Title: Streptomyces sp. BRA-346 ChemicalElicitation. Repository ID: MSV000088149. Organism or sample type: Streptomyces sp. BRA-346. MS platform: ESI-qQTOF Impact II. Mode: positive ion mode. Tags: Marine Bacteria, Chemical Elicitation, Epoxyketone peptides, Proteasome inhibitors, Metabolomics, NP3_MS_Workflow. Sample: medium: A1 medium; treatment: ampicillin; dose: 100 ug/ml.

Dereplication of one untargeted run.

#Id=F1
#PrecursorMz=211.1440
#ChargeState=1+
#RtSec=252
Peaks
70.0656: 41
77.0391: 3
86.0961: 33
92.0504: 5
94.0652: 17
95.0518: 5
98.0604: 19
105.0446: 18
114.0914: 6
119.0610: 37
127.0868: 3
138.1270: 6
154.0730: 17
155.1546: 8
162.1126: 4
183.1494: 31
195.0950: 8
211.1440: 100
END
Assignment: Ion formula C11H19N2O2+; adduct and structure open. Likely class: Carboxylic acids and derivatives. Estimated probability 0.99.
Peak assignments: 70.0656 = C4H8N+ | 77.0391 = C6H5+ | 86.0961 = C5H12N+ | 92.0504 = C6H6N+ | 94.0652 = C6H8N+ | 98.0604 = C5H8NO+ | 105.0446 = C6H5N2+ | 114.0914 = C6H12NO+ (C5H7NO lost) | 127.0868 = C6H11N2O+ (C5H8O lost) | 155.1546 = C9H19N2+ (C2O2 lost) | 183.1494 = C10H19N2O+ (CO lost) | 211.1440 = C11H19N2O2+ (precursor)

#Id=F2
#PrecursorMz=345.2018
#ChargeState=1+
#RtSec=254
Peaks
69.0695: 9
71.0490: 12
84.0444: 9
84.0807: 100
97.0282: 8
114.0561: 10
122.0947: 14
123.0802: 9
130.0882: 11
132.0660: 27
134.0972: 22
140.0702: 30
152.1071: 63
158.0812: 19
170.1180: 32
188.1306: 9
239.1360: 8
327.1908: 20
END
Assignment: Likely formula C16H28N2O6 ([M+H]+, ion C16H29N2O6+). Estimated probability 0.93.
Peak assignments: 69.0695 = C5H9+ | 71.0490 = C4H7O+ | 84.0444 = C4H6NO+ | 84.0807 = C5H10N+ | 97.0282 = C5H5O2+ | 114.0561 = C5H8NO2+ | 123.0802 = C8H11O+ | 132.0660 = C5H10NO3+ | 134.0972 = C9H12N+ | 152.1071 = C9H14NO+ | 158.0812 = C7H12NO3+ | 170.1180 = C9H16NO2+

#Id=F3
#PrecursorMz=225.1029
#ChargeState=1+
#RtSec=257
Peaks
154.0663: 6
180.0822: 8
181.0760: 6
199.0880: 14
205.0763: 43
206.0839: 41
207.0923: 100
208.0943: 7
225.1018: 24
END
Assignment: Ion formula C14H13N2O+; adduct and structure open. Estimated probability 1.00.
Peak assignments: 154.0663 = C11H8N+ (C3H5NO lost) | 180.0822 = C13H10N+ (CH3NO lost) | 181.0760 = C12H9N2+ (C2H4O lost) | 199.0880 = C12H11N2O+ (C2H2 lost) | 206.0839 = C14H10N2+• | 207.0923 = C14H11N2+ (H2O lost) | 225.1018 = C14H13N2O+ (precursor)

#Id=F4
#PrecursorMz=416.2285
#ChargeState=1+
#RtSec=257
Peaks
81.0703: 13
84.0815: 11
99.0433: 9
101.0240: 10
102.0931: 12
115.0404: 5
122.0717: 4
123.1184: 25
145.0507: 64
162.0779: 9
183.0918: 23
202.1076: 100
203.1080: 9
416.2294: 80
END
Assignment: Likely formula C20H33NO8 ([M+H]+, ion C20H34NO8+). Estimated probability 0.91.
Peak assignments: 81.0703 = C6H9+ | 84.0815 = C5H10N+ | 101.0240 = C4H5O3+ | 115.0404 = C5H7O3+ | 145.0507 = C6H9O4+ | 202.1076 = C9H16NO4+ | 416.2294 = C20H34NO8+ (precursor)
Candidates for C20H33NO8 [M+H]+, with the chance of each: COC(=O)CCC(=O)OC1CC(C)(C)N(CCOC(=O)CCC(=O)O)C(C)(C)C1 (in silico): 21% | other: 79%

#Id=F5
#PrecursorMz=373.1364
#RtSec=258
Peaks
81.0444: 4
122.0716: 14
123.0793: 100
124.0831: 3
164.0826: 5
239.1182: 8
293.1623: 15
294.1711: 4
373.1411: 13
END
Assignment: No confident match or formula.

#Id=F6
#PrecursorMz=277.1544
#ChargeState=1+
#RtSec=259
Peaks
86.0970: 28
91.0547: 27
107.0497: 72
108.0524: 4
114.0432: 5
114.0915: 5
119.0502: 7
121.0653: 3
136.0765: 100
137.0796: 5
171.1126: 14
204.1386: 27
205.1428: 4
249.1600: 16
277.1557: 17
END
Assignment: [M+H]+, C15H20N2O3, CC(C)CC1NC(=O)C(Cc2ccc(O)cc2)NC1=O, Cyclo(Tyr-Leu) [level 2] Stereochemistry is not determined.
Peak assignments: 86.0970 = C5H12N+ | 91.0547 = C7H7+ | 107.0497 = C7H7O+ | 114.0915 = C6H12NO+ | 119.0502 = C8H7O+ | 121.0653 = C8H9O+ | 136.0765 = C8H10NO+ | 171.1126 = C8H15N2O2+ | 204.1386 = C13H18NO+ (C2H3NO2 lost) | 249.1600 = C14H21N2O2+ (CO lost) | 277.1557 = C15H21N2O3+ (precursor)

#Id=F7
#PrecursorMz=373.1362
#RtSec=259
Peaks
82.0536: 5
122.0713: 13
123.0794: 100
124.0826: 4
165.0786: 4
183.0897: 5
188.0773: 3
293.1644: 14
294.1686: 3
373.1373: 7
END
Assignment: Unassigned.

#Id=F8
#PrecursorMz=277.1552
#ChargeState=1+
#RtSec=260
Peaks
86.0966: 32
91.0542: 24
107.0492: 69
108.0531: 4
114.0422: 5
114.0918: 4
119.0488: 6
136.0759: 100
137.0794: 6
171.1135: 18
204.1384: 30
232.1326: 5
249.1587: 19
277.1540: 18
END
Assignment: Cyclo(Tyr-Leu), C15H20N2O3, [M+H]+, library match (level 2). SMILES CC(C)CC1NC(=O)C(Cc2ccc(O)cc2)NC1=O Isomers are not excluded.
Peak assignments: 86.0966 = C5H12N+ | 91.0542 = C7H7+ | 107.0492 = C7H7O+ | 114.0918 = C6H12NO+ | 119.0488 = C8H7O+ | 136.0759 = C8H10NO+ | 171.1135 = C8H15N2O2+ | 204.1384 = C13H18NO+ (C2H3NO2 lost) | 277.1540 = C15H21N2O3+ (precursor)

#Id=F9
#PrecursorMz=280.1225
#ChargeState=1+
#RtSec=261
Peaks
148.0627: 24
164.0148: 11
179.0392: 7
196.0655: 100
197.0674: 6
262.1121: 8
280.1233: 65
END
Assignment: Likely formula C12H17N5OS ([M+H]+, ion C12H18N5OS+). Likely class: Imidazopyrimidines. Estimated probability 0.99.
Peak assignments: 148.0627 = C6H6N5+ | 179.0392 = C7H7N4S+ | 196.0655 = C7H10N5S+ (C5H8O lost) | 262.1121 = C12H16N5S+ (H2O lost) | 280.1233 = C12H18N5OS+ (precursor)

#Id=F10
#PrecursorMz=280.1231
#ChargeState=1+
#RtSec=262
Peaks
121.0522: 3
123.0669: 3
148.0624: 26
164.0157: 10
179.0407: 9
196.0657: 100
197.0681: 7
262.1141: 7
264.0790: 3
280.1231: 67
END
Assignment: Likely formula C12H17N5OS ([M+H]+, ion C12H18N5OS+). Likely class: Imidazopyrimidines. Estimated probability 0.99.
Peak assignments: 148.0624 = C6H6N5+ | 196.0657 = C7H10N5S+ (C5H8O lost) | 262.1141 = C12H16N5S+ (H2O lost) | 280.1231 = C12H18N5OS+ (precursor)

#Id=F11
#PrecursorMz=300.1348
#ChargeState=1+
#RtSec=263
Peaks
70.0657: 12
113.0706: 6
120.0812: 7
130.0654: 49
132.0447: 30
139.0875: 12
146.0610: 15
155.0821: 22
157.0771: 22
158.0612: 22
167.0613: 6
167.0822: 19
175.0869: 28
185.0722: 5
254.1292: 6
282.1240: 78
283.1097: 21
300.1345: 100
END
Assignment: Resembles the [M+H]+ spectrum of a known compound (CC(C)CC1NC(=O)C2CC3(O)c4ccccc4NC3N2C1=O, m/z 316.1656); the precursor differs by -CH4. 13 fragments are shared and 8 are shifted. So [M+H]+ of C16H17N3O3. The scaffold is a hypothesis.
Peak assignments: 70.0657 = C4H8N+ | 120.0812 = C8H10N+ | 130.0654 = C9H8N+ | 132.0447 = C8H6NO+ | 139.0875 = C7H11N2O+ | 146.0610 = C9H8NO+ | 155.0821 = C7H11N2O2+ | 157.0771 = C10H9N2+ | 158.0612 = C10H8NO+ | 167.0822 = C8H11N2O2+ | 175.0869 = C10H11N2O+ | 185.0722 = C11H9N2O+ | 254.1292 = C15H16N3O+ (CH2O2 lost) | 282.1240 = C16H16N3O2+ (H2O lost) | 300.1345 = C16H18N3O3+ (precursor)

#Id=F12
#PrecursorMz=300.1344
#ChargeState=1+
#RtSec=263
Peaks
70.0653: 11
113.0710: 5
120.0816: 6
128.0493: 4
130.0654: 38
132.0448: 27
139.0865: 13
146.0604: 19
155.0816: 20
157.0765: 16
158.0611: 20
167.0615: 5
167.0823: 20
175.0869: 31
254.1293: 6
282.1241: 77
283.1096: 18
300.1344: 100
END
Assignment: Level 3: related to the [M+H]+ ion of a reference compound, CC(C)CC1NC(=O)C2CC3(O)c4ccccc4NC3N2C1=O, with -CH4 (-16.0313 Da). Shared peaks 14, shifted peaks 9. Likely C16H17N3O3, observed as [M+H]+. The formula is firmer than the structure.
Peak assignments: 70.0653 = C4H8N+ | 120.0816 = C8H10N+ | 128.0493 = C9H6N+ | 130.0654 = C9H8N+ | 132.0448 = C8H6NO+ | 139.0865 = C7H11N2O+ | 146.0604 = C9H8NO+ | 155.0816 = C7H11N2O2+ | 157.0765 = C10H9N2+ | 158.0611 = C10H8NO+ | 167.0823 = C8H11N2O2+ | 175.0869 = C10H11N2O+ | 254.1293 = C15H16N3O+ (CH2O2 lost) | 282.1241 = C16H16N3O2+ (H2O lost) | 300.1344 = C16H18N3O3+ (precursor)

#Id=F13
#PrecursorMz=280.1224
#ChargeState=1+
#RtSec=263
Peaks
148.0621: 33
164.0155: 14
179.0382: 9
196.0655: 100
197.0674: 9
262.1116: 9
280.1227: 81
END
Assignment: Likely formula C12H17N5OS ([M+H]+, ion C12H18N5OS+). Likely class: Imidazopyrimidines. Estimated probability 0.99.
Peak assignments: 148.0621 = C6H6N5+ | 164.0155 = C6H4N4S+• | 196.0655 = C7H10N5S+ (C5H8O lost) | 280.1227 = C12H18N5OS+ (precursor)

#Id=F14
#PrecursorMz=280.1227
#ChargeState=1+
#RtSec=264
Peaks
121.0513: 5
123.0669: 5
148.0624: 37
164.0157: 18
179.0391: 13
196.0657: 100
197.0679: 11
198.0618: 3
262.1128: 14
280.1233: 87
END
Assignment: Likely formula C12H17N5OS ([M+H]+, ion C12H18N5OS+). Likely class: Imidazopyrimidines. Estimated probability 0.99.
Peak assignments: 121.0513 = C5H5N4+ | 123.0669 = C5H7N4+ | 148.0624 = C6H6N5+ | 164.0157 = C6H4N4S+• | 179.0391 = C7H7N4S+ | 196.0657 = C7H10N5S+ (C5H8O lost) | 262.1128 = C12H16N5S+ (H2O lost) | 280.1233 = C12H18N5OS+ (precursor)

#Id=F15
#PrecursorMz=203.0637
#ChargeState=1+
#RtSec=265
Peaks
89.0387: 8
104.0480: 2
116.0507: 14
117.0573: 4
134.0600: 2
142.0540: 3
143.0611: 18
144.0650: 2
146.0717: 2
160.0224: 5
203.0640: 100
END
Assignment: Likely formula C11H10N2S ([M+H]+, ion C11H11N2S+). Likely class: Indoles and derivatives. Estimated probability 0.93.
Peak assignments: 89.0387 = C7H5+ | 116.0507 = C8H6N+ (C3H5NS lost) | 117.0573 = C8H7N+• | 142.0540 = C9H6N2+• | 143.0611 = C9H7N2+ (C2H4S lost) | 160.0224 = C9H6NS+ (C2H5N lost) | 203.0640 = C11H11N2S+ (precursor)
Candidates for C11H10N2S [M+H]+, with the chance of each: 2-(1H-indol-3-yl)-4,5-dihydro-1,3-thiazole, c1ccc2c(C3=NCCS3)c[nH]c2c1 (in silico): 13% | 2-(1H-indol-2-yl)-4,5-dihydro-1,3-thiazole, c1ccc2[nH]c(C3=NCCS3)cc2c1: 5% | other: 82%

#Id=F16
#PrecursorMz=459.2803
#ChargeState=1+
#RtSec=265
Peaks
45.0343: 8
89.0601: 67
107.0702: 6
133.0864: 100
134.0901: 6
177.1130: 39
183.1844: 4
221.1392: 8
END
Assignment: Level 3: C20H42O11 | [M+H]+ | decaethylene glycol or isomer | OCCOCCOCCOCCOCCOCCOCCOCCOCCOCCO.
Peak assignments: 89.0601 = C4H9O2+ | 107.0702 = C4H11O3+ | 133.0864 = C6H13O3+ | 177.1130 = C8H17O4+ | 221.1392 = C10H21O5+

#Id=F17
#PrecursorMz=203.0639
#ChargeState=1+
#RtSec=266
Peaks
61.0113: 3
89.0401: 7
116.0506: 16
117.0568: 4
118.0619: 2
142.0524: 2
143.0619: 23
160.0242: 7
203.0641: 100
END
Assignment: Likely formula C11H10N2S ([M+H]+, ion C11H11N2S+). Likely class: Indoles and derivatives. Estimated probability 0.94.
Peak assignments: 61.0113 = C2H5S+ | 116.0506 = C8H6N+ (C3H5NS lost) | 142.0524 = C9H6N2+• | 143.0619 = C9H7N2+ (C2H4S lost) | 203.0641 = C11H11N2S+ (precursor)
Candidates for C11H10N2S [M+H]+, with the chance of each: 2-(1H-indol-3-yl)-4,5-dihydro-1,3-thiazole, c1ccc2c(C3=NCCS3)c[nH]c2c1 (in silico): 13% | 2-(1H-indol-2-yl)-4,5-dihydro-1,3-thiazole, c1ccc2[nH]c(C3=NCCS3)cc2c1: 5% | other: 82%

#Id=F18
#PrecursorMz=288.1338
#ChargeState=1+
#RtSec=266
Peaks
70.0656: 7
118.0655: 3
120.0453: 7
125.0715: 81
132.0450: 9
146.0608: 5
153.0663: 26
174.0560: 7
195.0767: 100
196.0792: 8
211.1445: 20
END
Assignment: Ion formula C15H18N3O3+; adduct and structure open. Estimated probability 1.00.
Peak assignments: 70.0656 = C4H8N+ | 120.0453 = C7H6NO+ | 125.0715 = C6H9N2O+ | 132.0450 = C8H6NO+ | 146.0608 = C9H8NO+ | 153.0663 = C7H9N2O2+ | 174.0560 = C10H8NO2+ | 195.0767 = C9H11N2O3+ (C6H7N lost)

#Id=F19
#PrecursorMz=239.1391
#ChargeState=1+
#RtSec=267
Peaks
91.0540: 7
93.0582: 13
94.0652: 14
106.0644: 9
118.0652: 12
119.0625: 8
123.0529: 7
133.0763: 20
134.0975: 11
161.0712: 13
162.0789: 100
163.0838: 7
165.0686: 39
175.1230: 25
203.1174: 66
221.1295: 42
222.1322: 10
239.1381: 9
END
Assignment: Ion formula C12H19N2O3+; adduct and structure open. Estimated probability 0.96.
Peak assignments: 91.0540 = C7H7+ | 93.0582 = C6H7N+• | 94.0652 = C6H8N+ | 118.0652 = C8H8N+ | 133.0763 = C8H9N2+ | 134.0975 = C9H12N+ | 161.0712 = C9H9N2O+ (C3H10O2 lost) | 162.0789 = C9H10N2O+• | 175.1230 = C11H15N2+ (CH2O2 + H2O lost) | 221.1295 = C12H17N2O2+ (H2O lost) | 239.1381 = C12H19N2O3+ (precursor)

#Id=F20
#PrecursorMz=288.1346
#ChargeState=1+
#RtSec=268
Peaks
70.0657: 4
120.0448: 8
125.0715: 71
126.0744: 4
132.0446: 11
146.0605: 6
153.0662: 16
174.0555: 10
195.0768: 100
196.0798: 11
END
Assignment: Ion formula C15H18N3O3+; adduct and structure open. Estimated probability 1.00.
Peak assignments: 70.0657 = C4H8N+ | 120.0448 = C7H6NO+ | 125.0715 = C6H9N2O+ | 132.0446 = C8H6NO+ | 146.0605 = C9H8NO+ | 153.0662 = C7H9N2O2+ | 174.0555 = C10H8NO2+ | 195.0768 = C9H11N2O3+ (C6H7N lost)

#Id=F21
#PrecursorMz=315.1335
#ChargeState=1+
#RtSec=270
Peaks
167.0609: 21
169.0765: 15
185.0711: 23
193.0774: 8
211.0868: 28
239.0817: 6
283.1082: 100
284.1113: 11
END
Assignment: Likely formula C17H18N2O4 ([M+H]+, ion C17H19N2O4+). Likely class: Harmala alkaloids. Estimated probability 0.94.
Peak assignments: 167.0609 = C11H7N2+ | 169.0765 = C11H9N2+ | 185.0711 = C11H9N2O+ | 193.0774 = C13H9N2+ | 211.0868 = C13H11N2O+ | 239.0817 = C14H11N2O2+ (C3H8O2 lost) | 283.1082 = C16H15N2O3+ (CH4O lost)
Candidates for C17H18N2O4 [M+H]+, with the chance of each: COC(CC(=O)c1nccc2c1[nH]c1ccccc12)C(O)CO (in silico): 18% | other: 82%

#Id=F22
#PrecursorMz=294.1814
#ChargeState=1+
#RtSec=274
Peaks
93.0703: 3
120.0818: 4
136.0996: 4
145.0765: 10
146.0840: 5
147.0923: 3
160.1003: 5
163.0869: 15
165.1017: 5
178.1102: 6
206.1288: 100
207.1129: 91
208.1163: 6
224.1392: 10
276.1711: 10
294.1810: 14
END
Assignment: Best ion formula, uncertain: C15H24N3O3+. Estimated probability 0.68.
Peak assignments: 120.0818 = C8H10N+ | 145.0765 = C9H9N2+ | 163.0869 = C9H11N2O+ | 206.1288 = C11H16N3O+ (C4H8O2 lost) | 207.1129 = C11H15N2O2+ (C4H9NO lost) | 224.1392 = C11H18N3O2+ (C4H6O lost) | 276.1711 = C15H22N3O2+ (H2O lost) | 294.1810 = C15H24N3O3+ (precursor)

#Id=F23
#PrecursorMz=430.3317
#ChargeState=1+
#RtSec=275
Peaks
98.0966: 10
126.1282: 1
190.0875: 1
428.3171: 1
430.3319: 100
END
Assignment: Likely formula C27H43NO3 ([M+H]+, ion C27H44NO3+). Estimated probability 0.93.
Peak assignments: 98.0966 = C6H12N+ | 126.1282 = C8H16N+ | 190.0875 = C11H12NO2+ | 430.3319 = C27H44NO3+ (precursor)

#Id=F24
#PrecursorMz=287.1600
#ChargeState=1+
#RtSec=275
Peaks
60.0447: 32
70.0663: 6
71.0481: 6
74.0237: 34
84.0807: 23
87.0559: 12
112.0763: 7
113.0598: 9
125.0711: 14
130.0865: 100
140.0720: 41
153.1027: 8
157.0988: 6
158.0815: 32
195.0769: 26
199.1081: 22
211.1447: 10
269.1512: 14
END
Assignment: Best ion formula, uncertain: C13H23N2O5+. Estimated probability 0.73.
Peak assignments: 60.0447 = C2H6NO+ | 70.0663 = C4H8N+ | 74.0237 = C2H4NO2+ | 84.0807 = C5H10N+ | 87.0559 = C3H7N2O+ | 112.0763 = C6H10NO+ | 113.0598 = C6H9O2+ | 125.0711 = C6H9N2O+ | 130.0865 = C6H12NO2+ | 140.0720 = C7H10NO2+ | 153.1027 = C8H13N2O+ | 157.0988 = C7H13N2O2+ | 158.0815 = C7H12NO3+ | 199.1081 = C9H15N2O3+ (C4H8O2 lost) | 211.1447 = C11H19N2O2+ (C2H4O3 lost) | 269.1512 = C13H21N2O4+ (H2O lost)

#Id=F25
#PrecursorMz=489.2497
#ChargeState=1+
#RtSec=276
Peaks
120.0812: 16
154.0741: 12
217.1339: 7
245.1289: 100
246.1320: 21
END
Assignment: Ion formula C28H33N4O4+; adduct and structure open. Likely class: Carboxylic acids and derivatives. Estimated probability 1.00.
Peak assignments: 120.0812 = C8H10N+ | 154.0741 = C7H10N2O2+• | 217.1339 = C13H17N2O+ | 245.1289 = C14H17N2O2+

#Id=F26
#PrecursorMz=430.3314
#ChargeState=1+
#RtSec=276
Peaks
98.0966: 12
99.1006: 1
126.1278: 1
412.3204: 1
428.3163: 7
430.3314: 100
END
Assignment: Likely formula C27H43NO3 ([M+H]+, ion C27H44NO3+). Estimated probability 0.94.
Peak assignments: 98.0966 = C6H12N+ | 126.1278 = C8H16N+ | 430.3314 = C27H44NO3+ (precursor)

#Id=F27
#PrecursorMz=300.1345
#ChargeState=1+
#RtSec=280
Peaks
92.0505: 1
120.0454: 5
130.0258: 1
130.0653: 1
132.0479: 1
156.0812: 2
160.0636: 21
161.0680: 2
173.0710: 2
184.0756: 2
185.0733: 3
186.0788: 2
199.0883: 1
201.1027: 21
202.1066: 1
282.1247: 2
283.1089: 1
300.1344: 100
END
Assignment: Best ion formula, uncertain: C16H18N3O3+. Estimated probability 0.65.
Peak assignments: 92.0505 = C6H6N+ | 120.0454 = C7H6NO+ | 130.0258 = C3H4N3O3+ | 130.0653 = C9H8N+ | 156.0812 = C11H10N+ | 160.0636 = C9H8N2O+• | 173.0710 = C10H9N2O+ | 184.0756 = C12H10NO+ | 199.0883 = C12H11N2O+ | 201.1027 = C12H13N2O+ (C4H5NO2 lost) | 282.1247 = C16H16N3O2+ (H2O lost) | 283.1089 = C16H15N2O3+ (NH3 lost) | 300.1344 = C16H18N3O3+ (precursor)

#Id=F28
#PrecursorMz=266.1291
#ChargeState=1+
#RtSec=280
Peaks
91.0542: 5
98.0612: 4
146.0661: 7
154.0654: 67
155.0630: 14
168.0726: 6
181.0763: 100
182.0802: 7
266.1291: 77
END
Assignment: Likely formula C16H15N3O ([M+H]+, ion C16H16N3O+). Estimated probability 0.97.
Peak assignments: 91.0542 = C7H7+ | 98.0612 = C5H8NO+ | 154.0654 = C11H8N+ | 181.0763 = C12H9N2+ (C4H7NO lost) | 266.1291 = C16H16N3O+ (precursor)

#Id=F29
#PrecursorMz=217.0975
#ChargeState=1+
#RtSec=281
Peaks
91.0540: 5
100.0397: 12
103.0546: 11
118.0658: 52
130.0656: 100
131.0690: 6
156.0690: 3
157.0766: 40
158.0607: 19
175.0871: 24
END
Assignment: Ion formula C12H13N2O2+; adduct and structure open. Estimated probability 1.00.
Peak assignments: 91.0540 = C7H7+ | 100.0397 = C4H6NO2+ | 103.0546 = C8H7+ | 118.0658 = C8H8N+ (C4H5NO2 lost) | 130.0656 = C9H8N+ (C3H5NO2 lost) | 157.0766 = C10H9N2+ (C2H4O2 lost) | 158.0607 = C10H8NO+ (C2H5NO lost) | 175.0871 = C10H11N2O+ (C2H2O lost)
